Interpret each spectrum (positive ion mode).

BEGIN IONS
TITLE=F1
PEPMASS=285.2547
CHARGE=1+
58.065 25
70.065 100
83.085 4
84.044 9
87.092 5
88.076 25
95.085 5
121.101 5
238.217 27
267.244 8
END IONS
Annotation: Level 3: related to FA 12:1 amide of ornithine, with -CO (-27.9949 Da). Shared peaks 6, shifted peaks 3. That gives C16H32N2O2 ([M+H]+). The formula is firmer than the structure. Elutes at 7.2 min.
Peak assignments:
70.065 C4H8N+
83.085 C6H11+
87.092 C4H11N2+ (loss of C12H22O2)
88.076 C4H10NO+ (loss of C12H23NO)
95.085 C7H11+ (loss of C9H22N2O2)
121.101 C9H13+ (loss of C7H20N2O2)

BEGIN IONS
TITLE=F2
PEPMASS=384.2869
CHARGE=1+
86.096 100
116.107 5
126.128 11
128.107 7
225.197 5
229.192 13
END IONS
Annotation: [M+H]+ of C20H37N3O4: Calpain inhibitor I, CCCCC(C=O)NC(=O)C(CC(C)C)NC(=O)C(CC(C)C)NC(C)=O, or an isomer much like it. Class: Carboxylic acids and derivatives. Elutes at 7.3 min.
Possible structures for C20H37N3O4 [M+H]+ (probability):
Calpain inhibitor I, CCCCC(C=O)NC(=O)C(CC(C)C)NC(=O)C(CC(C)C)NC(C)=O (0.97)
none of these (0.03)
Peak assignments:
86.096 C5H12N+
116.107 C6H14NO+
126.128 C8H16N+
128.107 C7H14NO+
225.197 C13H25N2O+ (loss of C7H13NO3)
229.192 C12H25N2O2+ (loss of C8H13NO2)

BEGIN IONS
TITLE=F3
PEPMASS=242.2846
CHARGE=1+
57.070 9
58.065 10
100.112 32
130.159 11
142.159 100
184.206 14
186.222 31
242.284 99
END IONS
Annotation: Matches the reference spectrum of Tetrabutylammonium. Formula C16H36N, ion [M]+, structure CCCC[N+](CCCC)(CCCC)CCCC. Elutes at 7.4 min.
Peak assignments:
100.112 C6H14N+ (loss of C10H22)
130.159 C8H20N+ (loss of C8H16)
142.159 C9H20N+ (loss of C7H16)
184.206 C12H26N+ (loss of C4H10)
186.222 C12H28N+ (loss of C4H8)
242.284 precursor

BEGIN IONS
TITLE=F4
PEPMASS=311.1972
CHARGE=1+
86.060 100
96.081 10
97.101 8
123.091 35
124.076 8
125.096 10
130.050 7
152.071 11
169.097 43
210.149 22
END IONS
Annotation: Ion formula probably C16H27N2O4+. Class: Carboxylic acids and derivatives. Elutes at 7.3 min.
Peak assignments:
86.060 C4H8NO+
96.081 C6H10N+
97.101 C7H13+
123.091 C7H11N2+ (loss of C9H16O4)
124.076 C7H10NO+ (loss of C9H17NO3)
130.050 C5H8NO3+ (loss of C11H19NO)
152.071 C8H10NO2+ (loss of C8H17NO2)
169.097 C8H13N2O2+ (loss of C8H14O2)
210.149 C12H20NO2+ (loss of C4H7NO2)

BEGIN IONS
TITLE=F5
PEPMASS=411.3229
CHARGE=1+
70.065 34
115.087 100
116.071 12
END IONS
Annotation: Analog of FA 16:1 amide of ornithine; mass difference +42.0106, +C2H2O. 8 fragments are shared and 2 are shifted. Ion C23H43N2O4+, neutral C23H42N2O4. Elutes at 7.4 min.
Peak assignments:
70.065 C4H8N+
115.087 C5H11N2O+
116.071 C5H10NO2+

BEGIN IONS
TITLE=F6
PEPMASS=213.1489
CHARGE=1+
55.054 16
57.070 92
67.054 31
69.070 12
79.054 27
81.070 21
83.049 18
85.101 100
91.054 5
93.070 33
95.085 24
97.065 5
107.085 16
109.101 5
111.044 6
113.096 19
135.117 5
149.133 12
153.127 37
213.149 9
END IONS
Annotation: Composition C12H21O3+; not identified further. Elutes at 7.2 min.
Peak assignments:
55.054 C4H7+ (loss of C8H14O3)
57.070 C4H9+ (loss of C8H12O3)
67.054 C5H7+ (loss of C7H14O3)
69.070 C5H9+ (loss of C7H12O3)
79.054 C6H7+ (loss of C6H14O3)
81.070 C6H9+ (loss of C6H12O3)
83.049 C5H7O+ (loss of C7H14O2)
85.101 C6H13+ (loss of C6H8O3)
91.054 C7H7+ (loss of C5H14O3)
93.070 C7H9+ (loss of C5H12O3)
95.085 C7H11+ (loss of C5H10O3)
97.065 C6H9O+ (loss of C6H12O2)
107.085 C8H11+ (loss of C4H10O3)
109.101 C8H13+ (loss of C4H8O3)
111.044 C6H7O2+ (loss of C6H14O)
113.096 C7H13O+ (loss of C5H8O2)
135.117 C10H15+ (loss of C2H6O3)
149.133 C11H17+ (loss of CH2O2 + H2O)
153.127 C10H17O+ (loss of C2H4O2)
213.149 precursor

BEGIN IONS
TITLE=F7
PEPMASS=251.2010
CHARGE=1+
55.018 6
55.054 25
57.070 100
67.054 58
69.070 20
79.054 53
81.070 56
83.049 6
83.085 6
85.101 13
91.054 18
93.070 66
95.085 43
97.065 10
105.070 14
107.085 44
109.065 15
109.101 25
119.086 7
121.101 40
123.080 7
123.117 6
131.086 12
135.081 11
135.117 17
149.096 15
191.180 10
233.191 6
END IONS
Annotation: Ion C16H27O2+, likely [M+H]+ of C16H26O2; structure open. Elutes at 7.1 min.
Peak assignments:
55.018 C3H3O+ (loss of C13H24O)
55.054 C4H7+ (loss of C12H20O2)
57.070 C4H9+ (loss of C12H18O2)
67.054 C5H7+ (loss of C11H20O2)
69.070 C5H9+ (loss of C11H18O2)
79.054 C6H7+ (loss of C10H20O2)
81.070 C6H9+ (loss of C10H18O2)
83.049 C5H7O+ (loss of C11H20O)
83.085 C6H11+ (loss of C10H16O2)
85.101 C6H13+ (loss of C10H14O2)
91.054 C7H7+ (loss of C9H20O2)
93.070 C7H9+ (loss of C9H18O2)
95.085 C7H11+ (loss of C9H16O2)
97.065 C6H9O+ (loss of C10H18O)
105.070 C8H9+ (loss of C8H18O2)
107.085 C8H11+ (loss of C8H16O2)
109.065 C7H9O+ (loss of C9H18O)
109.101 C8H13+ (loss of C8H14O2)
119.086 C9H11+ (loss of C7H16O2)
121.101 C9H13+ (loss of C7H14O2)
123.080 C8H11O+ (loss of C8H16O)
123.117 C9H15+ (loss of C7H12O2)
131.086 C10H11+ (loss of C6H16O2)
135.081 C9H11O+ (loss of C7H16O)
135.117 C10H15+ (loss of C6H12O2)
149.096 C10H13O+ (loss of C6H14O)
191.180 C14H23+ (loss of C2H4O2)
233.191 C16H25O+ (loss of H2O)

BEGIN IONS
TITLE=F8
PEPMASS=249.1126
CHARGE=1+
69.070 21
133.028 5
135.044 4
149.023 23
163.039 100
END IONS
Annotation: Ion C14H17O4+, likely [M+H]+ of C14H16O4; structure open. Class: Benzene and substituted derivatives. Elutes at 7.3 min.
Possible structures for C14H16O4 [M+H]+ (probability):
C=C(C)CCOC(=O)c1ccccc1C(=O)OC (0.09)
C=CCCCOC(=O)c1ccccc1C(=O)OC (in silico) (0.04)
none of these (0.87)
Peak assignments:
69.070 C5H9+ (loss of C9H8O4)
133.028 C8H5O2+ (loss of C6H12O2)
135.044 C8H7O2+ (loss of C6H10O2)
149.023 C8H5O3+ (loss of C6H12O)
163.039 C9H7O3+ (loss of C5H10O)

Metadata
Species: Burkholderia
Mass spectrometer: Orbitrap ID-X
Study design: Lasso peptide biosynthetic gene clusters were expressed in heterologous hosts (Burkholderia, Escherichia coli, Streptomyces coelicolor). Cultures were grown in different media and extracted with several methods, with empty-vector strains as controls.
Sample metadata: medium: M20; method: Orbitrap ID-X LC-MS/MS; extract: butanol
Title: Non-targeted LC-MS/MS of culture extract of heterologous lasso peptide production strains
